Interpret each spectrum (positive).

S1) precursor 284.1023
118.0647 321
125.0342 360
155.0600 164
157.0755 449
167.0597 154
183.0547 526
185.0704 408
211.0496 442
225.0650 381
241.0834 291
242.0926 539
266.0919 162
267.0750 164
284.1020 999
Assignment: Ion C15H14N3O3+, likely [M+H]+ of C15H13N3O3; structure open. RT = 2.6 min.
Annotated peaks: 118.0647 C8H8N+; 125.0342 C5H5N2O2+; 155.0600 C10H7N2+; 157.0755 C10H9N2+; 167.0597 C11H7N2+; 183.0547 C11H7N2O+; 185.0704 C11H9N2O+ (loss of C4H5NO2); 211.0496 C12H7N2O2+ (loss of C3H7NO); 225.0650 C13H9N2O2+ (loss of C2H5NO); 241.0834 C13H11N3O2+•; 242.0926 C13H12N3O2+ (loss of C2H2O); 266.0919 C15H12N3O2+ (loss of H2O); 267.0750 C15H11N2O3+ (loss of NH3); 284.1020 C15H14N3O3+ (precursor)
Candidates for C15H13N3O3 [M+H]+, with the chance of each: 8% 1-acetyl-3-(1H-indol-3-ylmethylidene)piperazine-2,5-dione, CC(=O)N1CC(=O)NC(=Cc2c[nH]c3ccccc23)C1=O; 5% CC(=O)C1NC(=O)C(=Cc2c[nH]c3ccccc23)NC1=O (in silico); 87% none of these

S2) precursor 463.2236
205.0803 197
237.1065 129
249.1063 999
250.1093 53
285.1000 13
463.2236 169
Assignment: Unassigned. RT = 2.9 min

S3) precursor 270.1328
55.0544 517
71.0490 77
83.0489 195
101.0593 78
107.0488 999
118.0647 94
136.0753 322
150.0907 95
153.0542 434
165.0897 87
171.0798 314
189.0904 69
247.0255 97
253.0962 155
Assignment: The ion is C13H20NO5+. RT = 2.9 min.
Annotated peaks: 55.0544 C4H7+; 71.0490 C4H7O+; 83.0489 C5H7O+; 101.0593 C5H9O2+; 107.0488 C7H7O+; 150.0907 C9H12NO+; 153.0542 C8H9O3+; 165.0897 C10H13O2+; 171.0798 C12H11O+ (loss of CH9NO4); 189.0904 C12H13O2+ (loss of CH7NO3)

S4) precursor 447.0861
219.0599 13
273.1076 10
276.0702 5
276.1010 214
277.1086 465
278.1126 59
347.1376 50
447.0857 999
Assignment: Unknown. RT = 2.9 min

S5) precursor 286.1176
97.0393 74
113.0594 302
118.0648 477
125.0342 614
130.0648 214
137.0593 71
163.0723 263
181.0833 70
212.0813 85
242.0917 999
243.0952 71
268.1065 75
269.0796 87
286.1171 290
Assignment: Ion C15H16N3O3+, likely [M+H]+ of C15H15N3O3; structure open. RT = 2.9 min.
Annotated peaks: 97.0393 C4H5N2O+; 113.0594 C6H9O2+; 118.0648 C8H8N+; 125.0342 C5H5N2O2+; 130.0648 C9H8N+; 137.0593 C8H9O2+; 212.0813 C12H10N3O+ (loss of C3H6O2); 242.0917 C13H12N3O2+ (loss of C2H4O); 268.1065 C15H14N3O2+ (loss of H2O); 286.1171 C15H16N3O3+ (precursor)
Candidates, with the chance of each: 11% CC(O)C1NC(=O)C(=Cc2c[nH]c3ccccc23)NC1=O as [M+H]+ (in silico); 5% CC(O)C1NC(=O)C2CC3(O)c4ccccc4NC3N2C1=O as [M+H-H2O]+; 4% 3-(3-hydroxypropylamino)-4-(1H-indol-3-yl)pyrrole-2,5-dione, O=C1NC(=O)C(c2c[nH]c3ccccc23)=C1NCCCO as [M+H]+; 80% none of these

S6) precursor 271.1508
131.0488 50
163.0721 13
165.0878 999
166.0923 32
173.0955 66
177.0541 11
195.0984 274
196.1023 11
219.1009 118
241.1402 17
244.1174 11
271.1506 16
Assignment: The ion is C10H19N6O3+. This ion alone may not settle the call. RT = 3.0 min.
Annotated peaks: 165.0878 C6H9N6+; 195.0984 C7H11N6O+ (loss of C3H8O2); 271.1506 C10H19N6O3+ (precursor)

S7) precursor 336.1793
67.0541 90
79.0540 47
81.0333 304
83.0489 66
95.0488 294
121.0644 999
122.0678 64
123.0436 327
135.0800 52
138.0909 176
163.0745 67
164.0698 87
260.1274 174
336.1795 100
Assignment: Ion C18H26NO5+, likely [M+H]+ of C18H25NO5; structure open. RT = 3.1 min.
Annotated peaks: 67.0541 C5H7+; 79.0540 C6H7+; 81.0333 C5H5O+; 83.0489 C5H7O+; 95.0488 C6H7O+; 121.0644 C8H9O+; 123.0436 C7H7O2+; 135.0800 C9H11O+; 138.0909 C8H12NO+; 163.0745 C10H11O2+; 164.0698 C9H10NO2+; 260.1274 C15H18NO3+ (loss of C3H8O2); 336.1795 C18H26NO5+ (precursor)

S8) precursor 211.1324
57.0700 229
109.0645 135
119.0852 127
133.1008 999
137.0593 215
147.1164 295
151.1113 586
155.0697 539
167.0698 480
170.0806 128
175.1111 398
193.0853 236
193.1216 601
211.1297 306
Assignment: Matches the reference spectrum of Jasmonic acid. Formula C12H18O3, ion [M+H]+, structure CCC=CCC1C(=O)CCC1CC(=O)O. RT = 3.1 min.
Annotated peaks: 57.0700 C4H9+ (*C=CCC); 109.0645 C7H9O+; 119.0852 C9H11+ (loss of C3H8O3); 133.1008 C10H13+ (loss of C2H6O3); 137.0593 C8H9O2+ (loss of C4H10O); 147.1164 C11H15+ (loss of CH2O2 + H2O); 151.1113 C10H15O+ (*C1CCC(=O)C1CC=CCC); 155.0697 C8H11O3+ (*CC1C(=O)CCC1CC(=O)O); 175.1111 C12H15O+ (loss of 2 H2O); 193.1216 C12H17O2+ (loss of H2O)

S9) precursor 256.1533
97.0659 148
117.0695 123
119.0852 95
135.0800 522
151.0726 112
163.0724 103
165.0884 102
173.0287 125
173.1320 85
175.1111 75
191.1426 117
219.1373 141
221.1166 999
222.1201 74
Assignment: Ion C13H22NO4+, likely [M+NH4]+ of C13H18O4; structure open. RT = 3.1 min.
Annotated peaks: 117.0695 C9H9+; 119.0852 C9H11+; 135.0800 C9H11O+; 175.1111 C12H15O+ (loss of CH7NO3); 221.1166 C13H17O3+ (loss of H2O + NH3)

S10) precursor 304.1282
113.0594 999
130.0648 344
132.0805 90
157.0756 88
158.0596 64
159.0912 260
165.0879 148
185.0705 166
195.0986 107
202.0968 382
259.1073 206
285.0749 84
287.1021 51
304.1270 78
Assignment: The ion is C15H18N3O4+. RT = 3.2 min.
Annotated peaks: 113.0594 C6H9O2+; 130.0648 C9H8N+; 132.0805 C9H10N+; 157.0756 C10H9N2+; 158.0596 C10H8NO+; 159.0912 C10H11N2+; 185.0705 C11H9N2O+; 202.0968 C11H12N3O+; 259.1073 C14H15N2O3+ (loss of CH3NO); 287.1021 C15H15N2O4+ (loss of NH3); 304.1270 C15H18N3O4+ (precursor)

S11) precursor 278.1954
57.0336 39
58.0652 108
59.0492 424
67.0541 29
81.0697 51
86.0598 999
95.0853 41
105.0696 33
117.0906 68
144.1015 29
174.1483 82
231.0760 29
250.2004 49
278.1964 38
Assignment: Ion C13H28NO5+, likely [M+H]+ of C13H27NO5; structure open. RT = 3.2 min.
Annotated peaks: 58.0652 C3H8N+; 59.0492 C3H7O+; 81.0697 C6H9+; 86.0598 C4H8NO+; 95.0853 C7H11+; 117.0906 C6H13O2+; 174.1483 C9H20NO2+; 250.2004 C12H28NO4+ (loss of CO); 278.1964 C13H28NO5+ (precursor)

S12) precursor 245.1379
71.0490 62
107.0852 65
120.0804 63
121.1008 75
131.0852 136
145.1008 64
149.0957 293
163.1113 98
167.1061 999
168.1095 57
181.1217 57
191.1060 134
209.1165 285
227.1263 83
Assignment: Ion C12H21O5+, likely [M+H]+ of C12H20O5; structure open. RT = 3.2 min.
Annotated peaks: 71.0490 C4H7O+; 107.0852 C8H11+; 131.0852 C10H11+; 145.1008 C11H13+; 149.0957 C10H13O+ (loss of C2H8O4); 163.1113 C11H15O+ (loss of CH6O4); 167.1061 C10H15O2+ (loss of C2H6O3); 181.1217 C11H17O2+ (loss of CH2O2 + H2O); 191.1060 C12H15O2+ (loss of 3 H2O); 209.1165 C12H17O3+ (loss of 2 H2O); 227.1263 C12H19O4+ (loss of H2O)

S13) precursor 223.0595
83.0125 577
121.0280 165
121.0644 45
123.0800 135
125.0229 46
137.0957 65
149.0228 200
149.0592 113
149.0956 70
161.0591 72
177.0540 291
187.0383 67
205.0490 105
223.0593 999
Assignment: Ion C11H11O5+, likely [M+H]+ of C11H10O5; structure open. RT = 3.2 min.
Annotated peaks: 83.0125 C4H3O2+; 121.0280 C7H5O2+; 121.0644 C8H9O+; 123.0800 C8H11O+ (loss of C3O4); 125.0229 C6H5O3+ (loss of C5H6O2); 149.0228 C8H5O3+ (loss of C3H6O2); 149.0592 C9H9O2+ (loss of C2H2O3); 161.0591 C10H9O2+ (loss of CH2O3); 177.0540 C10H9O3+ (loss of CH2O2); 187.0383 C11H7O3+ (loss of 2 H2O); 205.0490 C11H9O4+ (loss of H2O); 223.0593 C11H11O5+ (precursor)

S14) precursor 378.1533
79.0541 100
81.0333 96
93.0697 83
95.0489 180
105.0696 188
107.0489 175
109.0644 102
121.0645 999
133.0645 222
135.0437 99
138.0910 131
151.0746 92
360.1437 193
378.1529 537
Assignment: Ion formula probably C19H24NO7+. RT = 3.2 min.
Annotated peaks: 79.0541 C6H7+; 81.0333 C5H5O+; 93.0697 C7H9+; 95.0489 C6H7O+; 105.0696 C8H9+; 107.0489 C7H7O+; 109.0644 C7H9O+; 121.0645 C8H9O+; 133.0645 C9H9O+; 135.0437 C8H7O2+; 138.0910 C8H12NO+; 151.0746 C9H11O2+; 360.1437 C19H22NO6+ (loss of H2O); 378.1529 C19H24NO7+ (precursor)

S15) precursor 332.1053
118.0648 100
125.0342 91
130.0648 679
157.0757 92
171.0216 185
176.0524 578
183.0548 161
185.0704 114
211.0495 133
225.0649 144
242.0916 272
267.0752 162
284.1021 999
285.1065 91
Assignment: Ion C16H18N3O3S+, likely [M+H]+ of C16H17N3O3S; structure open. RT = 3.2 min.
Annotated peaks: 118.0648 C8H8N+; 125.0342 C5H5N2O2+; 130.0648 C9H8N+; 157.0757 C10H9N2+; 176.0524 C10H10NS+; 183.0548 C11H7N2O+; 185.0704 C11H9N2O+; 211.0495 C12H7N2O2+; 225.0649 C13H9N2O2+; 242.0916 C13H12N3O2+ (loss of C3H6OS); 267.0752 C15H11N2O3+ (loss of CH7NS); 284.1021 C15H14N3O3+ (loss of CH4S)
Candidates for C16H17N3O3S [M+H]+, with the chance of each: 11% CSC1(Cc2c[nH]c3ccccc23)NC(=O)C(C(C)=O)NC1=O (in silico); 5% CSC1(CO)C(=O)NC(=Cc2c[nH]c3ccccc23)C(=O)N1C; 84% none of these

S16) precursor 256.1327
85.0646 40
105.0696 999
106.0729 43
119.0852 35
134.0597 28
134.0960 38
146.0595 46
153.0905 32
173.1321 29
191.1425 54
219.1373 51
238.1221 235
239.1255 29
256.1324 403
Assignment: Ion C16H18NO2+, likely [M+H]+ of C16H17NO2; structure open. RT = 3.2 min.
Annotated peaks: 85.0646 C5H9O+; 105.0696 C8H9+; 146.0595 C9H8NO+; 238.1221 C16H16NO+ (loss of H2O); 256.1324 C16H18NO2+ (precursor)
Candidates for C16H17NO2 [M+H]+, with the chance of each: 9% O=C(CNCCc1ccccc1)c1ccc(O)cc1 (in silico); 5% 1-(3-hydroxyphenyl)-2-(2-phenylethylamino)ethanone, O=C(CNCCc1ccccc1)c1cccc(O)c1; 86% none of these

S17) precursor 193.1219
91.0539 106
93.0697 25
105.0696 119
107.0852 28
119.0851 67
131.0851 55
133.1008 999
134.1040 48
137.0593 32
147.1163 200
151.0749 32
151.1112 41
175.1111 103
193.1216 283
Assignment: The ion is C12H17O2+. RT = 3.3 min.
Annotated peaks: 91.0539 C7H7+; 105.0696 C8H9+ (loss of C4H8O2); 119.0851 C9H11+ (loss of C3H6O2); 131.0851 C10H11+ (loss of C2H6O2); 133.1008 C10H13+ (loss of C2H4O2); 147.1163 C11H15+ (loss of CH2O2); 151.1112 C10H15O+ (loss of C2H2O); 175.1111 C12H15O+ (loss of H2O); 193.1216 C12H17O2+ (precursor)

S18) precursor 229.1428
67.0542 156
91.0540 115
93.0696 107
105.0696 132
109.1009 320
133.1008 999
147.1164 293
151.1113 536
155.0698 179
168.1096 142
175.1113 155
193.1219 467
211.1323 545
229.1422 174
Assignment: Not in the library, but it fragments like 12-hydroxyjasmonic acid (O=C(O)CC1CCC(=O)C1CC=CCCO) offset by +2.0157 = +H2. So [M+H]+ of C12H20O4. The formula is firmer than the structure. RT = 3.3 min.
Annotated peaks: 91.0540 C7H7+; 93.0696 C7H9+; 105.0696 C8H9+; 109.1009 C8H13+; 133.1008 C10H13+ (loss of C2H8O4); 147.1164 C11H15+ (loss of CH6O4); 151.1113 C10H15O+ (loss of C2H6O3); 155.0698 C8H11O3+ (loss of C4H10O); 175.1113 C12H15O+ (loss of 3 H2O); 193.1219 C12H17O2+ (loss of 2 H2O); 211.1323 C12H19O3+ (loss of H2O); 229.1422 C12H21O4+ (precursor)

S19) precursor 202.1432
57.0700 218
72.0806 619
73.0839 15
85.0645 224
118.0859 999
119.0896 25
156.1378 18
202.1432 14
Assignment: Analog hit: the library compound | CCCCC(=O)NC(CC(C)C)C(=O)O | [M+H]+ | delta -14.0157 | -CH2. So [M+H]+ of C10H19NO3. Suggests one CH2 fewer (demethylated form or lower homolog). The link is tentative. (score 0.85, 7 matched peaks). RT = 3.3 min.
Annotated peaks: 57.0700 C4H9+; 72.0806 C4H10N+; 85.0645 C5H9O+; 118.0859 C5H12NO2+ (loss of C5H8O); 156.1378 C9H18NO+ (loss of CH2O2); 202.1432 C10H20NO3+ (precursor)

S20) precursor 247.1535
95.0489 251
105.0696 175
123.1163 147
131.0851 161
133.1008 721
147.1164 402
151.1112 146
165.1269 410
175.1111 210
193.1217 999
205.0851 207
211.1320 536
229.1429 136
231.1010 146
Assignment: Ion C12H23O5+, likely [M+H]+ of C12H22O5; structure open. RT = 3.4 min.
Annotated peaks: 95.0489 C6H7O+; 105.0696 C8H9+; 123.1163 C9H15+; 131.0851 C10H11+; 133.1008 C10H13+; 147.1164 C11H15+; 151.1112 C10H15O+ (loss of C2H8O4); 165.1269 C11H17O+ (loss of CH6O4); 175.1111 C12H15O+ (loss of H8O4); 193.1217 C12H17O2+ (loss of 3 H2O); 211.1320 C12H19O3+ (loss of 2 H2O); 229.1429 C12H21O4+ (loss of H2O)
Candidates for C12H22O5 [M+H]+, with the chance of each: 21% 5-hydroxydodecanedioic acid, O=C(O)CCCCCCC(O)CCCC(=O)O; 11% 6-hydroxydodecanedioic acid, O=C(O)CCCCCC(O)CCCCC(=O)O; 8% 3-hydroxydodecanedioic acid, O=C(O)CCCCCCCCC(O)CC(=O)O; 60% none of these

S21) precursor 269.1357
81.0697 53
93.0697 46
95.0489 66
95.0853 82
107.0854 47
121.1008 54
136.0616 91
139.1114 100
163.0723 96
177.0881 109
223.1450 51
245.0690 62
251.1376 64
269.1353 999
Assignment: The ion is C12H22NaO5+. This ion alone may not settle the call. RT = 3.5 min.
Annotated peaks: 81.0697 C6H9+; 93.0697 C7H9+; 95.0489 C6H7O+; 95.0853 C7H11+; 107.0854 C8H11+; 139.1114 C9H15O+; 163.0723 C8H12NaO2+; 177.0881 C9H14NaO2+ (loss of C3H8O3); 269.1353 C12H22NaO5+ (precursor)

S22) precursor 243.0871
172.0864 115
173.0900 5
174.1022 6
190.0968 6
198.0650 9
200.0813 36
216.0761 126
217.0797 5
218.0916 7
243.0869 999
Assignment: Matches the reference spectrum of lumichrome. Formula C12H10N4O2, ion [M+H]+, structure Cc1cc2nc3nc(O)nc(O)c3nc2cc1C. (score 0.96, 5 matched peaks). RT = 3.5 min.
Annotated peaks: 172.0864 C10H10N3+ (loss of C2HNO2); 198.0650 C11H8N3O+ (loss of CH3NO); 200.0813 C11H10N3O+ (loss of HNCO); 216.0761 C11H10N3O2+ (loss of HCN); 243.0869 C12H11N4O2+ (precursor)

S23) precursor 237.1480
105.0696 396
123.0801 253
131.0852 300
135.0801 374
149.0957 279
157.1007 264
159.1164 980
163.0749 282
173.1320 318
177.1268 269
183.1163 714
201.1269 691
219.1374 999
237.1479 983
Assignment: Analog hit: parthenolide | C=C1C(=O)OC2C1CCC(C)=CCCC1(C)OC21 | [M+H]+ | delta -12.0000 | -C. Ion C14H21O3+, neutral C14H20O3. The scaffold is a hypothesis. RT = 3.5 min.
Annotated peaks: 105.0696 C8H9+; 123.0801 C8H11O+; 131.0852 C10H11+; 135.0801 C9H11O+; 149.0957 C10H13O+ (loss of C4H8O2); 157.1007 C12H13+ (loss of C2H8O3); 159.1164 C12H15+ (loss of C2H6O3); 163.0749 C10H11O2+ (loss of C4H10O); 173.1320 C13H17+ (loss of CH2O2 + H2O); 177.1268 C12H17O+ (loss of C2H4O2); 183.1163 C14H15+ (loss of 3 H2O); 201.1269 C14H17O+ (loss of 2 H2O); 219.1374 C14H19O2+ (loss of H2O); 237.1479 C14H21O3+ (precursor)

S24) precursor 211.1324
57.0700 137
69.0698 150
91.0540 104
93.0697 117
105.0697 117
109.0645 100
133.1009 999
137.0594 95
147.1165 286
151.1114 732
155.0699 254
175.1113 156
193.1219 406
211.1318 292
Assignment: Putatively Jasmonic acid (C12H18O3, [M+H]+): CCC=CCC1C(=O)CCC1CC(=O)O Possibly an in-source product of S20. RT = 3.5 min.
Annotated peaks: 57.0700 C4H9+ (*C=CCC); 69.0698 C5H9+ (*CC=CCC); 91.0540 C7H7+; 93.0697 C7H9+; 105.0697 C8H9+; 109.0645 C7H9O+; 133.1009 C10H13+ (loss of C2H6O3); 137.0594 C8H9O2+ (loss of C4H10O); 147.1165 C11H15+ (loss of CH2O2 + H2O); 151.1114 C10H15O+ (*C1CCC(=O)C1CC=CCC); 155.0699 C8H11O3+ (*CC1C(=O)CCC1CC(=O)O); 175.1113 C12H15O+ (loss of 2 H2O); 193.1219 C12H17O2+ (loss of H2O); 211.1318 C12H19O3+ (precursor)

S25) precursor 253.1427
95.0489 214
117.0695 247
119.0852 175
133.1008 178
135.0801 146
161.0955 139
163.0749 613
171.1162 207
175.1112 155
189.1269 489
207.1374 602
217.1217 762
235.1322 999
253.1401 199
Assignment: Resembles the [M+H]+ spectrum of 9a-hydroxy-3,4a,5-trimethyl-5,6,7,8,8a,9-hexahydro-4H-benzo[f][1]benzofuran-2-one (CC1=C2CC3(C)C(C)CCCC3CC2(O)OC1=O, m/z 251.1642); the precursor differs by +O -CH2. So [M+H]+ of C14H20O4. The formula is firmer than the structure. RT = 3.5 min.
Annotated peaks: 95.0489 C6H7O+; 117.0695 C9H9+; 119.0852 C9H11+; 133.1008 C10H13+; 135.0801 C9H11O+; 161.0955 C11H13O+ (loss of C3H8O3); 163.0749 C10H11O2+ (loss of C4H10O2); 189.1269 C13H17O+ (loss of CH2O2 + H2O); 207.1374 C13H19O2+ (loss of CH2O2); 217.1217 C14H17O2+ (loss of 2 H2O); 235.1322 C14H19O3+ (loss of H2O); 253.1401 C14H21O4+ (precursor)

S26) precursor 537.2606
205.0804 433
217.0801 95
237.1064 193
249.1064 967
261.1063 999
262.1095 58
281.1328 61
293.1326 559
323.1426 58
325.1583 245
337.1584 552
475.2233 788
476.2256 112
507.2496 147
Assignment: Unknown. RT = 3.5 min

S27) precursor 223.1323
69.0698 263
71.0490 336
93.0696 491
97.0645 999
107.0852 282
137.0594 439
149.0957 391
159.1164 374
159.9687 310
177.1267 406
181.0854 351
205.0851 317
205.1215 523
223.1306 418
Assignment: The ion is C13H19O3+. RT = 3.5 min.
Annotated peaks: 69.0698 C5H9+; 71.0490 C4H7O+; 93.0696 C7H9+; 97.0645 C6H9O+; 107.0852 C8H11+; 137.0594 C8H9O2+ (loss of C5H10O); 149.0957 C10H13O+ (loss of C3H6O2); 159.1164 C12H15+ (loss of CH2O2 + H2O); 177.1267 C12H17O+ (loss of CH2O2); 181.0854 C10H13O3+ (loss of C3H6); 205.1215 C13H17O2+ (loss of H2O); 223.1306 C13H19O3+ (precursor)

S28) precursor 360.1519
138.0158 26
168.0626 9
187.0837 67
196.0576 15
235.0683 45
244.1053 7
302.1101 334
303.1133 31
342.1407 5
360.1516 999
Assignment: Ion C16H23N3NaO5+, likely [M+Na]+ of C16H23N3O5; structure open. Likely class: Carboxylic acids and derivatives. RT = 3.5 min.
Annotated peaks: 138.0158 C4H5NNaO3+; 187.0837 C9H12N2NaO+; 196.0576 C7H11NNaO4+; 235.0683 C9H12N2NaO4+; 302.1101 C13H17N3NaO4+ (loss of C3H6O); 360.1516 C16H23N3NaO5+ (precursor)

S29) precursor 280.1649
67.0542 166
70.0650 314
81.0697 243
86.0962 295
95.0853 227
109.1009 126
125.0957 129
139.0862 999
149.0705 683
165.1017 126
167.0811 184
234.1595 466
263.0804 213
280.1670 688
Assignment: Unassigned. RT = 3.5 min

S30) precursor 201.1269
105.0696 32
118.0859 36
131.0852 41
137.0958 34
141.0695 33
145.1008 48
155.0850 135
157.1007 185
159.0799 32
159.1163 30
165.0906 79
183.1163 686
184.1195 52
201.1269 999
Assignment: The ion is C14H17O+. RT = 3.6 min.
Annotated peaks: 105.0696 C8H9+ (loss of C6H8O); 131.0852 C10H11+ (loss of C4H6O); 137.0958 C9H13O+ (loss of C5H4); 141.0695 C11H9+ (loss of C3H8O); 145.1008 C11H13+ (loss of C3H4O); 155.0850 C12H11+ (loss of C2H6O); 157.1007 C12H13+ (loss of C2H4O); 159.0799 C11H11O+ (loss of C3H6); 159.1163 C12H15+ (loss of C2H2O); 183.1163 C14H15+ (loss of H2O); 201.1269 C14H17O+ (precursor)

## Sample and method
Sample origin: Alternaria
Instrument: Q Exactive
Method: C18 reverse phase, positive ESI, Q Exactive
Material: fungal culture extract
Extract: ethyl acetate
Time: 3 weeks
Dataset: Chemical and Genetic Fungal Diversity
Tags: LCMS, ALTERNARIA
